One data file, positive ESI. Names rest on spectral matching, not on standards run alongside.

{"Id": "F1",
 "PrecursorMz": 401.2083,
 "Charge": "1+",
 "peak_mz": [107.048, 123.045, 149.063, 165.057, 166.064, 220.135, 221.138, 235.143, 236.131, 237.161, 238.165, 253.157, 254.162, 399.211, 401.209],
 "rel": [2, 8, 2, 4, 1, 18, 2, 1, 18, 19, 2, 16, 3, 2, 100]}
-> C22H29N2O5+; most likely C22H28N2O5 as [M+H]+. No structure assigned. Class: Phenols. (p = 0.99). Elutes at 2.9 min.
Peaks:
m/z 107.048 C7H7O+
m/z 123.045 C7H7O2+
m/z 165.057 C9H9O3+
m/z 220.135 C13H18NO2+
m/z 235.143 C13H19N2O2+
m/z 236.131 C13H18NO3+
m/z 237.161 C13H21N2O2+
m/z 253.157 C13H21N2O3+
m/z 401.209 C22H29N2O5+ (precursor)
Possible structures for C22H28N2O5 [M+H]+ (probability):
O=C(CCc1ccc(O)cc1)NCCCCNC(=O)CCc1ccc(O)c(O)c1 (in silico) 22%
other 78%

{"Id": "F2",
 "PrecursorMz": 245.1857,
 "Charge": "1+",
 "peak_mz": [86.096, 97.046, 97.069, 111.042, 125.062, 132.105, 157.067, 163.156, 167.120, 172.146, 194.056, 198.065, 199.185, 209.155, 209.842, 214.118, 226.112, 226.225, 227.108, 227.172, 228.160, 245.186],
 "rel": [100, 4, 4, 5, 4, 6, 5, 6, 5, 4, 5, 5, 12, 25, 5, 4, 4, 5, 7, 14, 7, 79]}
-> C12H25N2O3+; most likely C12H24N2O3 as [M+H]+. No structure assigned. Class: Carboxylic acids and derivatives. (p = 0.90). Elutes at 3.1 min.
Peaks:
m/z 86.096 C5H12N+
m/z 167.120 C9H15N2O+ (C3H10O2 lost)
m/z 228.160 C12H22NO3+ (NH3 lost)
m/z 245.186 C12H25N2O3+ (precursor)
Possible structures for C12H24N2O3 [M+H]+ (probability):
Leucylleucine, CC(C)CC(N)C(=O)NC(CC(C)C)C(=O)O 15%
H-Leu-Ile-OH, CCC(C)C(NC(=O)C(N)CC(C)C)C(=O)O 7%
other 78%

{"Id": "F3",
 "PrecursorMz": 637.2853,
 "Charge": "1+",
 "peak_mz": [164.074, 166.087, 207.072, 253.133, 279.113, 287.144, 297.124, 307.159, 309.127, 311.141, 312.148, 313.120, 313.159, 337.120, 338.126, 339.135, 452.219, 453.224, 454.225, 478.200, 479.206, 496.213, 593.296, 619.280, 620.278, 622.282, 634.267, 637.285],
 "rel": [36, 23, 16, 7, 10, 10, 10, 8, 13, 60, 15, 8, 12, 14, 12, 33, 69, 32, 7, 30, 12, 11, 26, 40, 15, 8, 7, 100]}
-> C33H41N4O9+; most likely C33H40N4O9 as [M+H]+. No structure assigned. (p = 0.90). Elutes at 3.1 min.
Peaks:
m/z 166.087 C9H12NO2+
m/z 207.072 C5H11N4O5+
m/z 253.133 C16H17N2O+
m/z 279.113 C17H15N2O2+
m/z 297.124 C17H17N2O3+
m/z 307.159 C18H19N4O+
m/z 311.141 C18H19N2O3+
m/z 313.120 C17H17N2O4+
m/z 313.159 C23H21O+
m/z 337.120 C19H17N2O4+
m/z 338.126 C16H20NO7+
m/z 339.135 C19H19N2O4+
m/z 452.219 C25H30N3O5+
m/z 593.296 C32H41N4O7+ (CO2 lost)
m/z 619.280 C33H39N4O8+ (H2O lost)
m/z 637.285 C33H41N4O9+ (precursor)
Possible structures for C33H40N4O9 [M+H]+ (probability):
CC1=C(CCC(=O)O)C(=Cc2[nH]c(CC3NC(=O)C(C(O)CO)=C3C)c(C)c2CCC(=O)O)N=C1C=C1NC(=O)C(C)=C1CCO (in silico) 6%
Cc1c(C=O)[nH]c(Cc2[nH]c3c(c2C)C(=O)C(C(=O)O)C3c2[nH]c(CC3NC(=O)C(CO)C3C)c(C)c2CCC(=O)O)c1CCO (in silico) 4%
other 90%

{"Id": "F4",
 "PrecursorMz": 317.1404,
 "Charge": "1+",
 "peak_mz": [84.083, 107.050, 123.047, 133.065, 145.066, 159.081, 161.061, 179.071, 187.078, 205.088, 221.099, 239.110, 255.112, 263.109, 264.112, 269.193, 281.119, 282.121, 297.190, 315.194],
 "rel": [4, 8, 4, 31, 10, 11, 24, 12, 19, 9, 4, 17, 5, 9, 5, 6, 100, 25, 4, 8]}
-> C18H21O5+; most likely C18H20O5 as [M+H]+. No structure assigned. (p = 0.96). Elutes at 3.3 min.
Peaks:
m/z 107.050 C7H7O+
m/z 133.065 C9H9O+
m/z 145.066 C10H9O+
m/z 159.081 C11H11O+
m/z 161.061 C10H9O2+
m/z 179.071 C10H11O3+
m/z 205.088 C12H13O3+
m/z 221.099 C16H13O+ (C2H8O4 lost)
m/z 239.110 C16H15O2+ (C2H6O3 lost)
m/z 263.109 C18H15O2+ (3 H2O lost)
m/z 281.119 C18H17O3+ (2 H2O lost)

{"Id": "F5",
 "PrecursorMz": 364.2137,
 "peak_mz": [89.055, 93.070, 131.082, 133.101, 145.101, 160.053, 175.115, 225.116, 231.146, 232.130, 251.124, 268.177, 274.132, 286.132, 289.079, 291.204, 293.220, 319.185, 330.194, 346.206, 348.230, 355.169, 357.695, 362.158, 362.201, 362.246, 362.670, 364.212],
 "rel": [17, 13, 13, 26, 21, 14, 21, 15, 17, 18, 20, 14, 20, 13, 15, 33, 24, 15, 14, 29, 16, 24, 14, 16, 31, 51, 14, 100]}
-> Not annotated. Elutes at 3.4 min.

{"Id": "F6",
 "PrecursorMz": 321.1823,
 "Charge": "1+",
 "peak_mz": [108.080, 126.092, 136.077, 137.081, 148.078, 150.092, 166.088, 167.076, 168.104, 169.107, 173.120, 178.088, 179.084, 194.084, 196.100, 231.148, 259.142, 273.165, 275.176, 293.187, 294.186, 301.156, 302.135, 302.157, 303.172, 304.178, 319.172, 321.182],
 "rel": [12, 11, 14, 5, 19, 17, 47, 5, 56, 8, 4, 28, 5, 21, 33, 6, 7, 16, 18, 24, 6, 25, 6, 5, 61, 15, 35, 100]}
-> C17H25N2O4+; most likely C17H24N2O4 as [M+H]+. No structure assigned. (p = 0.95). Elutes at 3.8 min.
Peaks:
m/z 108.080 C7H10N+
m/z 126.092 C7H12NO+
m/z 136.077 C8H10NO+
m/z 148.078 C9H10NO+
m/z 150.092 C9H12NO+
m/z 166.088 C9H12NO2+
m/z 168.104 C9H14NO2+
m/z 178.088 C10H12NO2+
m/z 275.176 C16H23N2O2+ (CH2O2 lost)
m/z 293.187 C16H25N2O3+ (CO lost)
m/z 303.172 C17H23N2O3+ (H2O lost)
m/z 321.182 C17H25N2O4+ (precursor)

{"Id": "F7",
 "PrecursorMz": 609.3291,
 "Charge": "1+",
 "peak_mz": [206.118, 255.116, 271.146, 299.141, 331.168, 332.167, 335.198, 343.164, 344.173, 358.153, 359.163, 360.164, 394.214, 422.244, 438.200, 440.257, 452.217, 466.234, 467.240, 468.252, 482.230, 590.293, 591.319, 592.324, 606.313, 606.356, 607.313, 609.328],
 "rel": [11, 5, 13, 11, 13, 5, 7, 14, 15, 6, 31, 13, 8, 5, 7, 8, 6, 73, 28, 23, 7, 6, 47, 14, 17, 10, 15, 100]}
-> C33H45N4O7+; most likely C33H44N4O7 as [M+H]+. No structure assigned. Class: Tetrapyrroles and derivatives. (p = 0.96). Elutes at 3.8 min.
Peaks:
m/z 206.118 C12H16NO2+
m/z 271.146 C16H19N2O2+
m/z 299.141 C17H19N2O3+
m/z 332.167 C22H22NO2+
m/z 335.198 C18H27N2O4+
m/z 344.173 C16H26NO7+
m/z 394.214 C23H28N3O3+
m/z 422.244 C25H32N3O3+
m/z 452.217 C25H30N3O5+
m/z 466.234 C26H32N3O5+
m/z 591.319 C33H43N4O6+ (H2O lost)
m/z 609.328 C33H45N4O7+ (precursor)

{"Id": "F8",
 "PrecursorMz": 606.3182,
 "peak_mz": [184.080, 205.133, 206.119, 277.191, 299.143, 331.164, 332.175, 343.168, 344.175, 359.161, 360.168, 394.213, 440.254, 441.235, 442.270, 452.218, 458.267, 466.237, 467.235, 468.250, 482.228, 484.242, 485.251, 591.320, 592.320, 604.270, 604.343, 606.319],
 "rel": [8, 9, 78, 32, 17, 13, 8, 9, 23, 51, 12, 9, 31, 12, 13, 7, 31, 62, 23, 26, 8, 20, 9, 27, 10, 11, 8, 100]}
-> No confident match or formula. Elutes at 3.8 min.

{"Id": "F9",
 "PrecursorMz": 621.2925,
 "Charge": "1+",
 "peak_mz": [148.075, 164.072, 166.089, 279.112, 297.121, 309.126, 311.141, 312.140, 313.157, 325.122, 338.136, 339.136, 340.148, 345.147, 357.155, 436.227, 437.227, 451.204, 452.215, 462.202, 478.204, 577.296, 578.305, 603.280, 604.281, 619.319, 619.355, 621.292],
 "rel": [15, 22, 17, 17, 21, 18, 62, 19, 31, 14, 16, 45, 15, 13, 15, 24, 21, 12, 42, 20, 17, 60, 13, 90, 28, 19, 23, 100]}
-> C33H41N4O8+; most likely C33H40N4O8 as [M+H]+. No structure assigned. Class: Tetrapyrroles and derivatives. (p = 0.94). Elutes at 3.9 min.
Peaks:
m/z 148.075 C9H10NO+
m/z 164.072 C9H10NO2+
m/z 297.121 C12H17N4O5+
m/z 309.126 C18H17N2O3+
m/z 313.157 C18H21N2O3+
m/z 338.136 C15H20N3O6+
m/z 339.136 C19H19N2O4+
m/z 340.148 C22H18N3O+
m/z 478.204 C31H28NO4+
m/z 603.280 C33H39N4O7+ (H2O lost)
m/z 621.292 C33H41N4O8+ (precursor)

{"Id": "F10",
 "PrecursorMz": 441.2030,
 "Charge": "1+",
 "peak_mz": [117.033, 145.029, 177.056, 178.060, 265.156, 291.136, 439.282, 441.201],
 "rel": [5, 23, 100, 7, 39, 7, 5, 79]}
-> C24H28N2O6, [M+H]+: Diferuloyl putrescine or an isomer (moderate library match). COc1cc(C=CC(=O)NCCCCNC(=O)C=Cc2ccc(O)c(OC)c2)ccc1O. Class: Benzenoids / Phenols. Elutes at 4.0 min.
Peaks:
m/z 117.033 C8H5O+
m/z 145.029 C9H5O2+
m/z 177.056 C10H9O3+
m/z 265.156 C14H21N2O3+
m/z 291.136 C15H19N2O4+
m/z 441.201 C24H29N2O6+ (precursor)

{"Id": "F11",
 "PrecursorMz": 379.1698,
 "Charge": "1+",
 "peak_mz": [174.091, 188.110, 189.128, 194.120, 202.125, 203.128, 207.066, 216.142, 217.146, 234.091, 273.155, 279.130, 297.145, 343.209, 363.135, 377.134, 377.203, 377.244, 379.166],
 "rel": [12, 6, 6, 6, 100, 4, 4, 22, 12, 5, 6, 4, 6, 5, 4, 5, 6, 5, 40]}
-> The ion is C19H27N2O4S+. Another ion of the same compound would help confirm this. (p = 0.92). Elutes at 4.0 min.
Peaks:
m/z 174.091 C11H12NO+
m/z 188.110 C9H18NOS+
m/z 189.128 C13H17O+
m/z 194.120 C8H20NO2S+
m/z 202.125 C13H16NO+
m/z 207.066 C11H11O4+
m/z 216.142 C11H22NOS+
m/z 217.146 C11H21O4+
m/z 234.091 C16H12NO+
m/z 297.145 C18H21N2S+ (CH6O4 lost)
m/z 379.166 C19H27N2O4S+ (precursor)

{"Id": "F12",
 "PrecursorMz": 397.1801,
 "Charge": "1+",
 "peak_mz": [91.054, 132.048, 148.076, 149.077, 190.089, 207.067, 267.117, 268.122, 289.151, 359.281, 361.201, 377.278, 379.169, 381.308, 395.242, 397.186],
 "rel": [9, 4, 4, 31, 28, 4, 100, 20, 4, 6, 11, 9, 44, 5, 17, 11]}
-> C19H29N2O5S+; most likely C19H28N2O5S as [M+H]+. No structure assigned. (p = 0.95). Elutes at 4.1 min.
Peaks:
m/z 91.054 C7H7+
m/z 132.048 C5H10NOS+
m/z 148.076 C9H10NO+
m/z 190.089 C11H12NO2+
m/z 207.067 C11H11O4+
m/z 267.117 C13H19N2O2S+
m/z 379.169 C19H27N2O4S+ (H2O lost)
Possible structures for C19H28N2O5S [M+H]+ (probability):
CC(C)(CO)C(O)C(=O)NCCC(=O)NCCSC(=O)Cc1ccccc1 (in silico) 22%
other 78%

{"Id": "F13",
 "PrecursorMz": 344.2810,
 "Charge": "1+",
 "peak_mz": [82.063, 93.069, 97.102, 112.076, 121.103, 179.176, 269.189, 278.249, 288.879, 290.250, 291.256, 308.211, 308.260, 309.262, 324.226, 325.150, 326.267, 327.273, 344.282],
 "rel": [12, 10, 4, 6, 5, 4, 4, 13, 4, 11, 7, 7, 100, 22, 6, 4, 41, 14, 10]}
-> The ion is C19H38NO4+. (p = 1.00). Elutes at 4.2 min.
Peaks:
m/z 97.102 C7H13+
m/z 112.076 C6H10NO+
m/z 121.103 C9H13+
m/z 278.249 C18H32NO+ (CH6O3 lost)
m/z 290.250 C19H32NO+ (3 H2O lost)
m/z 291.256 C16H35O4+ (C3H3N lost)
m/z 308.260 C19H34NO2+ (2 H2O lost)
m/z 326.267 C19H36NO3+ (H2O lost)
m/z 344.282 C19H38NO4+ (precursor)

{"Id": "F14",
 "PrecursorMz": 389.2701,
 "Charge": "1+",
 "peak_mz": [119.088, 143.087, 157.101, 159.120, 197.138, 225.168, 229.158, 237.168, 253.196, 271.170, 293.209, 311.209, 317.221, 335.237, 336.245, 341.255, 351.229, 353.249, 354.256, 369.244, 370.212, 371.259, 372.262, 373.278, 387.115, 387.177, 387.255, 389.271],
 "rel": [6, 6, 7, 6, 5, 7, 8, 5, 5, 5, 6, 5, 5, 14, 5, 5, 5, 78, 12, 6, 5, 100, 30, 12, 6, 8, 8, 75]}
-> The ion is C24H37O4+. Class: Steroids and steroid derivatives. (p = 1.00). Elutes at 4.3 min.
Peaks:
m/z 143.087 C11H11+
m/z 157.101 C12H13+
m/z 229.158 C16H21O+
m/z 253.196 C19H25+
m/z 271.170 C18H23O2+
m/z 335.237 C24H31O+ (3 H2O lost)
m/z 353.249 C24H33O2+ (2 H2O lost)
m/z 371.259 C24H35O3+ (H2O lost)
m/z 389.271 C24H37O4+ (precursor)
Possible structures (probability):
3beta-Hydroxy-11-oxo-5beta-chol-8-en-24-oic Acid, CC(CCC(=O)O)C1CCC2C3=C(C(=O)CC21C)C1(C)CCC(O)CC1CC3 as [M+H]+ 4%
3,12-Diketocholanic acid, CC(CCC(=O)O)C1CCC2C3CCC4CC(=O)CCC4(C)C3CC(=O)C12C as [M+H]+ 4%
3beta,7alpha,12alpha-Trihydroxychol-5-en-24-oic Acid, CC(CCC(=O)O)C1CCC2C3C(O)C=C4CC(O)CCC4(C)C3CC(O)C12C as [M+H-H2O]+ 3%
other 89%

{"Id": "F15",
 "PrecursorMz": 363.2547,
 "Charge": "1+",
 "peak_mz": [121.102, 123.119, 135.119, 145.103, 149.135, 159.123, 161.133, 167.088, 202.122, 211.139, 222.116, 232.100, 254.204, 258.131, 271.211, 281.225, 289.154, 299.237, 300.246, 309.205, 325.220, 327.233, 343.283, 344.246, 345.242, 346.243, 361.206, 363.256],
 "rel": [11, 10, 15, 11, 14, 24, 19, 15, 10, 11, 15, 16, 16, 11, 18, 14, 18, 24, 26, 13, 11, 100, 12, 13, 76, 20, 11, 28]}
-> The ion is C22H35O4+. (p = 0.98). Elutes at 4.4 min.
Peaks:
m/z 121.102 C9H13+
m/z 145.103 C11H13+
m/z 161.133 C12H17+
m/z 281.225 C21H29+ (CH6O4 lost)
m/z 299.237 C21H31O+ (CH2O2 + H2O lost)
m/z 309.205 C18H29O4+ (C4H6 lost)
m/z 327.233 C22H31O2+ (2 H2O lost)
m/z 345.242 C22H33O3+ (H2O lost)
m/z 363.256 C22H35O4+ (precursor)

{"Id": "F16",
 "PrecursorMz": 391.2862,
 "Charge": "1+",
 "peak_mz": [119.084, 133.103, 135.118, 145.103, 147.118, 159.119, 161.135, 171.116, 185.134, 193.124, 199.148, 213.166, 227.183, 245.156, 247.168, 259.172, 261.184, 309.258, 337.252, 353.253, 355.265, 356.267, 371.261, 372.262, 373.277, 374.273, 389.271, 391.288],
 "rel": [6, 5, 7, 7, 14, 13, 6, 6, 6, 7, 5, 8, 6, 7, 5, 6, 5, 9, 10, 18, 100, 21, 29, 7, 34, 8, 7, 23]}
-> The ion is C24H39O4+. Class: Steroids and steroid derivatives. (p = 1.00). Elutes at 4.7 min.
Peaks:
m/z 133.103 C10H13+
m/z 135.118 C10H15+
m/z 145.103 C11H13+
m/z 147.118 C11H15+
m/z 185.134 C14H17+
m/z 193.124 C12H17O2+
m/z 199.148 C15H19+
m/z 213.166 C16H21+
m/z 245.156 C16H21O2+
m/z 247.168 C16H23O2+
m/z 259.172 C17H23O2+
m/z 261.184 C17H25O2+
m/z 309.258 C23H33+ (CH6O4 lost)
m/z 337.252 C24H33O+ (3 H2O lost)
m/z 355.265 C24H35O2+ (2 H2O lost)
m/z 373.277 C24H37O3+ (H2O lost)
m/z 391.288 C24H39O4+ (precursor)

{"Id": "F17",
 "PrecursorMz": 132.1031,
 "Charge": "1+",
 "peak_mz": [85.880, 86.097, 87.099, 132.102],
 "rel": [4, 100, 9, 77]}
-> C6H14NO2+; most likely C6H13NO2 as [M+H]+. No structure assigned. Class: Carboxylic acids and derivatives. (p = 0.99). Elutes at 4.8 min.
Peaks:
m/z 86.097 C5H12N+ (CH2O2 lost)
m/z 132.102 C6H14NO2+ (precursor)
Possible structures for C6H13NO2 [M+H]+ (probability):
2-(propylamino)propanoic acid, CCCNC(C)C(=O)O 7%
Leucine, CC(C)CC(N)C(=O)O 7%
other 86%

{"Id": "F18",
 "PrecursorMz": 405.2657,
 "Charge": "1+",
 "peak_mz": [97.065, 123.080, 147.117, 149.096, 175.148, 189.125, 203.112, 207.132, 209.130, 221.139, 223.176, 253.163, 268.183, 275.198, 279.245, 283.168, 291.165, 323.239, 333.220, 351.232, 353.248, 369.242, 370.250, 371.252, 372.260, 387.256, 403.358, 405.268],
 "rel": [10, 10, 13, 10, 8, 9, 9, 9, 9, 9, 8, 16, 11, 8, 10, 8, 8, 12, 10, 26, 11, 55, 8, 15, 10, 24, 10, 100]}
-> The ion is C24H37O5+. Class: Steroids and steroid derivatives. (p = 0.96). Elutes at 5.0 min.
Peaks:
m/z 97.065 C6H9O+
m/z 123.080 C8H11O+
m/z 147.117 C11H15+
m/z 149.096 C10H13O+
m/z 175.148 C13H19+
m/z 323.239 C23H31O+ (CH6O4 lost)
m/z 333.220 C24H29O+ (H8O4 lost)
m/z 351.232 C24H31O2+ (3 H2O lost)
m/z 369.242 C24H33O3+ (2 H2O lost)
m/z 387.256 C24H35O4+ (H2O lost)
m/z 405.268 C24H37O5+ (precursor)

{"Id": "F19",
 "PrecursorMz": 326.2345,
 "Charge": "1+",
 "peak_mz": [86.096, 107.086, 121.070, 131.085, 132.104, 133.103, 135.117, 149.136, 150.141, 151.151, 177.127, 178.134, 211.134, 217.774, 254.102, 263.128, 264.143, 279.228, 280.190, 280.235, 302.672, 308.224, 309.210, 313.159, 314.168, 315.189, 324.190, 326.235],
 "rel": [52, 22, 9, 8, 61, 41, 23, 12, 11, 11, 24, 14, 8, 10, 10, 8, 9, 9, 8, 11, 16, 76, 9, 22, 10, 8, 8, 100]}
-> The ion is C18H32NO4+. (p = 0.96). Elutes at 5.0 min.
Peaks:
m/z 86.096 C5H12N+
m/z 107.086 C8H11+
m/z 131.085 C10H11+
m/z 133.103 C10H13+
m/z 135.117 C10H15+
m/z 177.127 C12H17O+
m/z 211.134 C12H19O3+
m/z 280.190 C16H26NO3+ (C2H6O lost)
m/z 308.224 C18H30NO3+ (H2O lost)
m/z 326.235 C18H32NO4+ (precursor)
Possible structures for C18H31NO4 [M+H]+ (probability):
N-[[3-Hydroxy-2-(2-pentenyl)cyclopentyl]acetyl]isoleucine, CCC=CCC1C(O)CCC1CC(=O)NC(C(=O)O)C(C)CC 14%
N-<9,10-dihydrojasmonoyl>-(S)-isoleucine, CCCCCC1C(=O)CCC1CC(=O)NC(C(=O)O)C(C)CC 10%
other 76%

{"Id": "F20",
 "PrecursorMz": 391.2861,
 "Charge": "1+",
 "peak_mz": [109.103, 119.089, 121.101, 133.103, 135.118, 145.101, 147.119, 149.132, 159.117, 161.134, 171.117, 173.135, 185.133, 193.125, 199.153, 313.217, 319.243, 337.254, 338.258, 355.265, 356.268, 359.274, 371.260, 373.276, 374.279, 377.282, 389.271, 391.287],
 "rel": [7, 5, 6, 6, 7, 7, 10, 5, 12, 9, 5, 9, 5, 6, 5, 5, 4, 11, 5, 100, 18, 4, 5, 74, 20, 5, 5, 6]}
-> The ion is C24H39O4+. Class: Steroids and steroid derivatives. (p = 1.00). Elutes at 5.0 min.
Peaks:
m/z 121.101 C9H13+
m/z 133.103 C10H13+
m/z 135.118 C10H15+
m/z 145.101 C11H13+
m/z 147.119 C11H15+
m/z 149.132 C11H17+
m/z 159.117 C12H15+
m/z 161.134 C12H17+
m/z 171.117 C13H15+
m/z 185.133 C14H17+
m/z 313.217 C21H29O2+ (C3H10O2 lost)
m/z 319.243 C24H31+ (H8O4 lost)
m/z 337.254 C24H33O+ (3 H2O lost)
m/z 355.265 C24H35O2+ (2 H2O lost)
m/z 373.276 C24H37O3+ (H2O lost)
m/z 391.287 C24H39O4+ (precursor)

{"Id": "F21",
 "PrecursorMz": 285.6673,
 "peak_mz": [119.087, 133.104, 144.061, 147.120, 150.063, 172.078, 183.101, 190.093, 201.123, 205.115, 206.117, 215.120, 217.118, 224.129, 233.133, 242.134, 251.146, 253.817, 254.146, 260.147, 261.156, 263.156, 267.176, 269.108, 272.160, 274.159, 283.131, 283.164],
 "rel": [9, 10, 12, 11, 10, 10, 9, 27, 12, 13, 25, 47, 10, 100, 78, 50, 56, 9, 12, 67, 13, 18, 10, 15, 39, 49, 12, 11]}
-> No confident match or formula. Elutes at 5.1 min.

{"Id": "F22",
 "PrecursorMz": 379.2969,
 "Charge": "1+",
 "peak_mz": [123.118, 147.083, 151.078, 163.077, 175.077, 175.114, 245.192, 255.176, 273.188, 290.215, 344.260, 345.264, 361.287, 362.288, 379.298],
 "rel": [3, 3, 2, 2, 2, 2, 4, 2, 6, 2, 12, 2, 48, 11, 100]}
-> Ion formula probably C22H39N2O3+. (p = 0.81). Elutes at 5.2 min.
Peaks:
m/z 123.118 C9H15+
m/z 163.077 C10H11O2+
m/z 175.077 C11H11O2+
m/z 175.114 C12H15O+
m/z 245.192 C17H25O+
m/z 290.215 C18H28NO2+ (C4H11NO lost)
m/z 344.260 C22H34NO2+ (H2O + NH3 lost)
m/z 361.287 C22H37N2O2+ (H2O lost)
m/z 379.298 C22H39N2O3+ (precursor)

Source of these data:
Species: Mus musculus
Instrument: maXis
Preparation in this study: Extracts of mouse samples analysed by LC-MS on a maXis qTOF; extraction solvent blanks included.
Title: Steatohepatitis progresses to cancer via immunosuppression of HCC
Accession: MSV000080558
